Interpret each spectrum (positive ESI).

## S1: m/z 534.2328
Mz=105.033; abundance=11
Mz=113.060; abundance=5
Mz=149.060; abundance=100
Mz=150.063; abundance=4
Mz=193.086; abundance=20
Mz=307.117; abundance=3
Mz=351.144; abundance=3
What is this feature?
Likely formula C27H32O10 ([M+NH4]+, ion C27H36NO10+). Class: Benzene and substituted derivatives. RT 259 s.
Structure candidates for C27H32O10 [M+NH4]+, most likely first: O=C(CCCC(=O)OCCOCCOC(=O)c1ccccc1)OCCOCCOC(=O)c1ccccc1 (in silico): 0.20; none of these: 0.80

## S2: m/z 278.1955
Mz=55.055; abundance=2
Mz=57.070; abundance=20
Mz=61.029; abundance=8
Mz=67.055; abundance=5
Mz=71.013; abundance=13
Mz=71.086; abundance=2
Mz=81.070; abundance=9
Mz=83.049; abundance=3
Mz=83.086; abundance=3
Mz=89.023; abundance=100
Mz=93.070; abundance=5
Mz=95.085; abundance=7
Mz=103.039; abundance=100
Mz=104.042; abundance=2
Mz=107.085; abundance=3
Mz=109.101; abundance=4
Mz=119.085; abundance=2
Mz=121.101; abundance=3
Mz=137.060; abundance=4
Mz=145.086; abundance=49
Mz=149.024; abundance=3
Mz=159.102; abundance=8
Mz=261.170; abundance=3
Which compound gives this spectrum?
Likely formula C13H24O5 ([M+NH4]+, ion C13H28NO5+). RT 255 s.

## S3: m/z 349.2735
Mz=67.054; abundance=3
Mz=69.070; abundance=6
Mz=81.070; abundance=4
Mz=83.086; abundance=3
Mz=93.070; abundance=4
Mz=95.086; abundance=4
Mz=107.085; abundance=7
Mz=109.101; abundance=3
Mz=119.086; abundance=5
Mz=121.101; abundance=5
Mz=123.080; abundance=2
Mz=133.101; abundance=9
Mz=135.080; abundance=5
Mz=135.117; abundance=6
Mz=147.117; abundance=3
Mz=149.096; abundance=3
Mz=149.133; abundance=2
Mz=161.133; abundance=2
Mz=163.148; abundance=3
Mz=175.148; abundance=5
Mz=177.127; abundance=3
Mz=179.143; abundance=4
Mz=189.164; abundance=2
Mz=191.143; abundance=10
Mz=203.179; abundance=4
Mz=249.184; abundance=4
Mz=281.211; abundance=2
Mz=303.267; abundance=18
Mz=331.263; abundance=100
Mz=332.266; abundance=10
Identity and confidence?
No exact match. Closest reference: Prostaglandin A1, CCCCCC(O)C=CC1C=CC(=O)C1CCCCCCC(=O)O ([M+H-H2O]+ 319.2268), shifted by +30.0470 (+C2H6). Ion formula C22H37O3+. Treat the relationship as a lead only. RT 254 s.

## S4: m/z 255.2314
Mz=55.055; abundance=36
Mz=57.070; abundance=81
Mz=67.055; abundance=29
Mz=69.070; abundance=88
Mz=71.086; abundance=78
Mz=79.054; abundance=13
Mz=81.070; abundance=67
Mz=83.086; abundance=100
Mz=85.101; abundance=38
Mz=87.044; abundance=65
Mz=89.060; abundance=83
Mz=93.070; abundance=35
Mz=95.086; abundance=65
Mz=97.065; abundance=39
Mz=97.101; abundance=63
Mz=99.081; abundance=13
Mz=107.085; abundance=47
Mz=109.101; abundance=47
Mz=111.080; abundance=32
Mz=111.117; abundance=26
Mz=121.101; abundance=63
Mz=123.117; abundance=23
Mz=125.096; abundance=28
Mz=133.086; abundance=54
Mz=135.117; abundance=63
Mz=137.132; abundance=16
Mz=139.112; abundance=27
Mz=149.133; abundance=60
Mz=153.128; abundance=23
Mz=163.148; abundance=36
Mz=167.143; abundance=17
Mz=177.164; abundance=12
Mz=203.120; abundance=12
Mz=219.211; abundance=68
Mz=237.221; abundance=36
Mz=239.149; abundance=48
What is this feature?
Ion formula C16H31O2+; adduct and structure open. Class: Fatty Acyls. RT 253 s.

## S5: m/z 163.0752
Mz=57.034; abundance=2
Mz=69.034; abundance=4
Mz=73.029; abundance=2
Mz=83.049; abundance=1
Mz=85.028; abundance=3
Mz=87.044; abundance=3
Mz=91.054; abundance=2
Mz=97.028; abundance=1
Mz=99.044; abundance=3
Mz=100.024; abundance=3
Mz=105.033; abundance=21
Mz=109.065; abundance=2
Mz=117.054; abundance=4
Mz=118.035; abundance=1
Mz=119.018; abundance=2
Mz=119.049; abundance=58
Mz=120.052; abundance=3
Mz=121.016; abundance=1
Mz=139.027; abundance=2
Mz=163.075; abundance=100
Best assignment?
Fragments: 119.049 C8H7O+, 105.033 C7H5O+. Ion formula C10H11O2+; adduct and structure open. RT 256 s.

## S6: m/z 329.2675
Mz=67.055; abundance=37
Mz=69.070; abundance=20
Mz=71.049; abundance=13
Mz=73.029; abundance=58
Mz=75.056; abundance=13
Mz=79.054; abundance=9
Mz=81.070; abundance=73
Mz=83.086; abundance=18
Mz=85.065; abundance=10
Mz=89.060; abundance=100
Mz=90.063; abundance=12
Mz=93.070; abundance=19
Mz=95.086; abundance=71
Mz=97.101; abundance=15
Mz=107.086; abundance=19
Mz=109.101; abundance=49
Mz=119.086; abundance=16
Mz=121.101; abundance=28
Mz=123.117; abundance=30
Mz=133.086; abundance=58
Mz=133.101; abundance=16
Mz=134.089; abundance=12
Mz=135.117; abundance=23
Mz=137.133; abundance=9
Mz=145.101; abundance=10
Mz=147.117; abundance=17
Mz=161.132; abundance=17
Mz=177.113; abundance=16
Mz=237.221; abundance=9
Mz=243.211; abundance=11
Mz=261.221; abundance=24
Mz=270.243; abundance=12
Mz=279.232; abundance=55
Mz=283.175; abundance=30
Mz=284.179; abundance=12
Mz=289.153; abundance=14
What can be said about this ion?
Likely formula C19H36O4 ([M+H]+, ion C19H37O4+). RT 260 s.

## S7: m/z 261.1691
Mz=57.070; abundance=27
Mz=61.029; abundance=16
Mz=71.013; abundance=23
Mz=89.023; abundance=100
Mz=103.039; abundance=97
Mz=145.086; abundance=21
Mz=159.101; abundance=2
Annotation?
Likely formula C13H24O5 ([M+H]+, ion C13H25O5+). RT 255 s.

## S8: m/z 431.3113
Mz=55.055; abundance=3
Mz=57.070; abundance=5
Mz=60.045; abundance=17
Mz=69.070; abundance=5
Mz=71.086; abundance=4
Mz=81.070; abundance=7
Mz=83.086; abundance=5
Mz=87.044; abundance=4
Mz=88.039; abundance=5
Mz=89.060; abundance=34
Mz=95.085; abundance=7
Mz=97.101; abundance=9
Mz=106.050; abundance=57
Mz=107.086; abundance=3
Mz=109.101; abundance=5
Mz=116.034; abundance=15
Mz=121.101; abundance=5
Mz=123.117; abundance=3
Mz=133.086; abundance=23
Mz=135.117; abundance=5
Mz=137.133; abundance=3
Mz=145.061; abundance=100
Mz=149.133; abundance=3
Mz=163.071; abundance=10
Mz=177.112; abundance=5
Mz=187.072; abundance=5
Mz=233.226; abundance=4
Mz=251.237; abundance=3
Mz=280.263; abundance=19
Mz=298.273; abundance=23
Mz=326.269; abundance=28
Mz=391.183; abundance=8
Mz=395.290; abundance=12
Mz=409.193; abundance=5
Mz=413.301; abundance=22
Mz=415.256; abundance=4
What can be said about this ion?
Assigned ions: 326.269 C19H36NO3+, 145.061 C5H9N2O3+, 106.050 C3H8NO3+. Likely formula C22H42N2O6 ([M+H]+, ion C22H43N2O6+). Class: Carboxylic acids and derivatives. RT 261 s.
Structure candidates for C22H42N2O6 [M+H]+, most likely first: N-3-hydroxy-13-methyl-hexadecanoyl glycyl-serine, CC(C)CCCCCCCCCCCC(O)CC(=O)NCC(=O)NC(CO)C(=O)O: 0.30; CCCCCCCCCCCCCCC(O)CC(=O)NCC(=O)NC(CO)C(=O)O (in silico): 0.03; CCCC(C)CCCCCCCCCC(O)CC(=O)NCC(=O)NC(CO)C(=O)O: 0.03; none of these: 0.64

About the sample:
Source given for the study: environmental samples
Mass spectrometer: Q Exactive
Preparation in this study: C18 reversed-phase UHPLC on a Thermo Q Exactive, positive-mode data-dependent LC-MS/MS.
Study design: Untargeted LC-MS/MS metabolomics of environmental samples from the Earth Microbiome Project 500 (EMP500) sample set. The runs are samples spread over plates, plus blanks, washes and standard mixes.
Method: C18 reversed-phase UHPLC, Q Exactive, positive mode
Project: EMP 500 Metabolomics
